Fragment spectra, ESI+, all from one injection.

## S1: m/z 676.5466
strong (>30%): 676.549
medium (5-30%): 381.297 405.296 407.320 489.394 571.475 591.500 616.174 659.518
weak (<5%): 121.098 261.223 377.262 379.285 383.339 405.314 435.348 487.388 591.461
[M+NH4]+ of TG 38:4, C41H70O6 (rule-based lipid annotation). Only the total of carbons and double bonds is known. RT = 468 s.
Annotated peaks: 261.223: C18H29O+; 379.285: C23H39O4+; 435.348: C27H47O4+; 489.394: C31H53O4+; 571.475: C37H63O4+; 591.461: C36H63O6+ loss of C5H11N; 591.500: C37H67O5+ loss of C4H7NO; 676.549: C41H74NO6+ (precursor)

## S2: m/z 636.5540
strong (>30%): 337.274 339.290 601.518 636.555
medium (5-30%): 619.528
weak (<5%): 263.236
DG 18:1_18:2, C39H70O5, [M+NH4]+; diacylglycerol by its class-specific fragments. RT = 457 s.
Annotated peaks: 337.274: C21H37O3+; 339.290: C21H39O3+; 601.518: C39H69O4+ loss of H2O + NH3; 619.528: C39H71O5+ loss of NH3; 636.555: C39H74NO5+ (precursor)

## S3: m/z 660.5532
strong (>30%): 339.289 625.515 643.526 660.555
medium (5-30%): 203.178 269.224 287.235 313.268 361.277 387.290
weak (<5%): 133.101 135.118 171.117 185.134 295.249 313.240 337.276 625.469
Tentative composition C39H75NNaO5+. Another ion of the same compound would help confirm this. Estimated probability 0.81. RT = 458 s.
Annotated peaks: 287.235: C18H32NaO+; 643.526: C39H72NaO5+ loss of NH3; 660.555: C39H75NNaO5+ (precursor)

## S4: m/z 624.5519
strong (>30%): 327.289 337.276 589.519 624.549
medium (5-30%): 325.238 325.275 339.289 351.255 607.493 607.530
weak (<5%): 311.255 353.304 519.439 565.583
Head-group and chain ions give diacylglycerol: DG 17:0_18:2, C38H70O5, [M+NH4]+. Double-bond positions are not determined. RT = 462 s.
Annotated peaks: 325.238: C19H33O4+; 325.275: C20H37O3+; 327.289: C20H39O3+; 337.276: C21H37O3+; 339.289: C21H39O3+; 589.519: C38H69O4+ loss of H2O + NH3; 607.530: C38H71O5+ loss of NH3; 624.549: C38H74NO5+ (precursor)

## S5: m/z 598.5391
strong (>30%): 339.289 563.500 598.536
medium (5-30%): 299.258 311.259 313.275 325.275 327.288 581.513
Level 3: DG 33:1 | C36H68O5 | [M+NH4]+. Sum composition; the individual chains are not resolved. RT = 457 s.
Annotated peaks: 299.258: C18H35O3+; 311.259: C19H35O3+; 313.275: C19H37O3+; 325.275: C20H37O3+; 327.288: C20H39O3+; 339.289: C21H39O3+; 581.513: C36H69O5+ loss of NH3; 598.536: C36H72NO5+ (precursor)

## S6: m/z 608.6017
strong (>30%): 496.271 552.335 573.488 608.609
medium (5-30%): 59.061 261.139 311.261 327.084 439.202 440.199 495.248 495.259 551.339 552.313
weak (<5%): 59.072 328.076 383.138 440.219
No annotation. RT = 455 s

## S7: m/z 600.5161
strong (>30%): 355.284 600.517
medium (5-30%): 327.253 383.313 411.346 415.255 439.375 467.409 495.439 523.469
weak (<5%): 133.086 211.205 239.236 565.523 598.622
Lipid: TG 32:0 (C35H66O6, [M+NH4]+). RT = 467 s.
Annotated peaks: 211.205: C14H27O+; 327.253: C19H35O4+; 355.284: C21H39O4+; 411.346: C25H47O4+; 467.409: C29H55O4+; 495.439: C31H59O4+; 523.469: C33H63O4+ loss of C2H7NO2; 600.517: C35H70NO6+ (precursor)

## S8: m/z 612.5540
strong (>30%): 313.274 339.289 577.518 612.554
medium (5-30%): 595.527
Lipid: DG 16:0_18:1 (C37H70O5, [M+NH4]+). Chain lengths come from the fragments; sn-positions and double-bond positions are open. RT = 469 s.
Annotated peaks: 313.274: C19H37O3+; 339.289: C21H39O3+; 577.518: C37H69O4+ loss of H2O + NH3; 595.527: C37H71O5+ loss of NH3; 612.554: C37H74NO5+ (precursor)

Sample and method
Sample origin: Homo sapiens
Run details: material: subcutaneous adipose tissue; method: QTOF positive mode; treatment: one hour after acute exercise
Data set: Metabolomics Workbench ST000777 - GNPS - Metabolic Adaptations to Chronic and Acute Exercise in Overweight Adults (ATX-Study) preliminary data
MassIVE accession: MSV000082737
